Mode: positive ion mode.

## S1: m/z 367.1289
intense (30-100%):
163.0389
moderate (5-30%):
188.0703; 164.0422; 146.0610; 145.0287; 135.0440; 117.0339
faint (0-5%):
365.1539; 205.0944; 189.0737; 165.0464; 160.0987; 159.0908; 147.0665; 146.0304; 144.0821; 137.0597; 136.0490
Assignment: [M+H]+, C20H18N2O5, c1cc(C=CC(=O)NC(Cc2c[nH]c3ccccc23)C(=O)O)cc(O)c1O, N-Caffeoyltryptophan [level 2] Isomers are not excluded. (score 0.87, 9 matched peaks). RT = 4.5 min.
Annotated peaks: 117.0339 C8H5O+ | 135.0440 C8H7O2+ | 145.0287 C9H5O2+ | 146.0610 C9H8NO+ | 159.0908 C10H11N2+ tryptophan immonium | 163.0389 C9H7O3+ caffeoyl acylium | 188.0703 C11H10NO2+

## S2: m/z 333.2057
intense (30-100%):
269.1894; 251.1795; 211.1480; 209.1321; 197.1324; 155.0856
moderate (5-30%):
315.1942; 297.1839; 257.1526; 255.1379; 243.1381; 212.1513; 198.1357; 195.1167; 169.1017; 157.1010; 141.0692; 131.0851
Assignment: Ion C20H29O4+, likely [M+H]+ of C20H28O4; structure open. RT = 4.6 min.
Candidates for C20H28O4 [M+H]+, with the chance of each: CC(C)(O)c1ccc2c(c1)C(O)CC1C(C)(C(=O)O)CCCC21C (15%) | CC12CCC3C(C(C(=O)O)C=C4CC(O)CCC43C)C1CCC2=O (4%) | none of these (81%)
Annotated peaks: 131.0851 C10H11+ | 141.0692 C11H9+ | 155.0856 C12H11+ | 157.1010 C12H13+ | 169.1017 C13H13+ | 197.1324 C15H17+ | 211.1480 C16H19+ | 243.1381 C16H19O2+ | 251.1795 C19H23+ | 255.1379 C17H19O2+ | 269.1894 C19H25O+ | 297.1839 C20H25O2+

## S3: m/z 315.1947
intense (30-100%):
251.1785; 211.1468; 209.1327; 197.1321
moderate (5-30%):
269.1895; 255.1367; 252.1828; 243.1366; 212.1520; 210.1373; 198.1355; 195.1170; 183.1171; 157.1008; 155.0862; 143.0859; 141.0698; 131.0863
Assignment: Composition C20H27O3+; not identified further. RT = 4.6 min.
Annotated peaks: 131.0863 C10H11+ | 141.0698 C11H9+ | 143.0859 C11H11+ | 155.0862 C12H11+ | 157.1008 C12H13+ | 183.1171 C14H15+ | 195.1170 C15H15+ | 197.1321 C15H17+ | 209.1327 C16H17+ | 269.1895 C19H25O+

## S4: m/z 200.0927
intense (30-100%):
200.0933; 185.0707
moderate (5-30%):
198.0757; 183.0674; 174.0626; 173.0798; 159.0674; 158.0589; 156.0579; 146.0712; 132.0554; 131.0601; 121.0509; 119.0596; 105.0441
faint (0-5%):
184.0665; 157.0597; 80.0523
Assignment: Composition C10H10N5+; not identified further. RT = 4.7 min.
Annotated peaks: 105.0441 C6H5N2+ | 119.0596 C7H7N2+ | 121.0509 C5H5N4+ | 131.0601 C8H7N2+ | 132.0554 C7H6N3+ | 146.0712 C8H8N3+ | 158.0589 C8H6N4+• | 159.0674 C8H7N4+ | 183.0674 C10H7N4+ | 185.0707 C9H7N5+• | 200.0933 precursor

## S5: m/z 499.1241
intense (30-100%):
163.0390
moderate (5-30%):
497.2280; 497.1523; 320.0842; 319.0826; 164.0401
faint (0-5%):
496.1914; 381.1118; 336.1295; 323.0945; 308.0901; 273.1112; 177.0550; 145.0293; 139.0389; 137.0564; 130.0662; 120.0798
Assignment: Composition C25H23O11+; not identified further. RT = 4.7 min.
Candidates, with the chance of each: Isochlorogenic acid A, O=C(C=Cc1ccc(O)c(O)c1)OC1CC(O)(C(=O)O)CC(OC(=O)C=Cc2ccc(O)c(O)c2)C1O as [M+H-H2O]+ (10%) | 3,4-Dicaffeoyl-1,5-quinolactone, O=C(C=Cc1ccc(O)c(O)c1)OC1CC2(O)CC(OC2=O)C1OC(=O)C=Cc1ccc(O)c(O)c1 as [M+H]+ (10%) | Cynarin, O=C(C=Cc1ccc(O)c(O)c1)OC1CC(OC(=O)C=Cc2ccc(O)c(O)c2)(C(=O)O)CC(O)C1O as [M+H-H2O]+ (7%) | 3,4-di-O-caffeoylquinic acid, O=C(C=Cc1ccc(O)c(O)c1)OC1CC(O)(C(=O)O)CC(O)C1OC(=O)C=Cc1ccc(O)c(O)c1 as [M+H-H2O]+ (5%) | O=C(C=Cc1ccc(O)c(O)c1)OC1CCC(OC(=O)C=Cc2ccc(O)c(O)c2)(C(=O)O)C(O)C1O as [M+H-H2O]+ (4%) | none of these (64%)
Annotated peaks: 145.0293 C9H5O2+ | 163.0390 C9H7O3+ | 177.0550 C10H9O3+ | 273.1112 C16H17O4+ | 319.0826 C16H15O7+

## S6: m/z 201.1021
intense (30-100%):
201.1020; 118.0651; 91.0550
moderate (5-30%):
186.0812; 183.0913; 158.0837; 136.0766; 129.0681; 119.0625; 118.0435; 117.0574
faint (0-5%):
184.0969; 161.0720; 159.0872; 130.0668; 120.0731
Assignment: Ion C12H13N2O+, likely [M+H]+ of C12H12N2O; structure open. RT = 4.8 min.
Candidates for C12H12N2O [M+H]+, with the chance of each: 4-benzylidene-2-ethyl-1H-imidazol-5-one, CCC1=NC(=Cc2ccccc2)C(=O)N1 (34%) | 2-benzylidene-5-methyliminopyrrolidin-3-one, CN=C1CC(=O)C(=Cc2ccccc2)N1 (12%) | 5-benzylidene-2,3-dimethylimidazol-4-one, CC1=NC(=Cc2ccccc2)C(=O)N1C (5%) | none of these (49%)
Annotated peaks: 91.0550 C7H7+ | 117.0574 C8H7N+• | 118.0651 C8H8N+ | 136.0766 C8H10NO+ | 158.0837 C10H10N2+• | 161.0720 C9H9N2O+ | 183.0913 C12H11N2+ | 201.1020 precursor

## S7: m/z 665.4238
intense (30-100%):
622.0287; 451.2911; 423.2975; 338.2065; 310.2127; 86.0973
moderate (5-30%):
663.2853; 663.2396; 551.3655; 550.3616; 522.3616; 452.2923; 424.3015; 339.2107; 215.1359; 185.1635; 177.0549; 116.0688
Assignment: Ion C33H57N6O8+, likely [M+H]+ of C33H56N6O8; structure open. RT = 4.9 min.
Annotated peaks: 86.0973 C5H12N+ | 177.0549 C10H9O3+ | 310.2127 C16H28N3O3+ | 423.2975 C22H39N4O4+ | 451.2911 C23H39N4O5+

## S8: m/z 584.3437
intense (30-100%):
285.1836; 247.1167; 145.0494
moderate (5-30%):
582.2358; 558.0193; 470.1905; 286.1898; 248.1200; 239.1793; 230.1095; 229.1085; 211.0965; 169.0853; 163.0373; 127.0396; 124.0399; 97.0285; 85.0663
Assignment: Ion C30H50NO10+, likely [M+NH4]+ of C30H46O10; structure open. Class: Prenol lipids. RT = 5.0 min.
Candidates for C30H46O10 [M+NH4]+, with the chance of each: C=C1C2CCC3C4(C)CC(OC5OC(CO)C(O)C(O)C5OC(=O)CC(C)C)CC(C(=O)O)C4CCC3(C2)C1O (50%) | C=C1C2CCC3C4(C)CC(OC5OC(COC(=O)CC(C)C)C(O)C(O)C5O)CC(C(=O)O)C4CCC3(C2)C1O (13%) | none of these (37%)
Annotated peaks: 97.0285 C5H5O2+ | 127.0396 C6H7O3+ | 145.0494 C6H9O4+ | 169.0853 C9H13O3+ | 211.0965 C11H15O4+ | 239.1793 C18H23+ | 247.1167 C11H19O6+

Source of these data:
Source given for the study: food metagenome
Instrument: maXis
Sample metadata: extract: ethanol; method: dilution 1x; material: AA Kenyan coffee beans raw
Study: GFOP - Food - Plate16 fruit/veg
Tags: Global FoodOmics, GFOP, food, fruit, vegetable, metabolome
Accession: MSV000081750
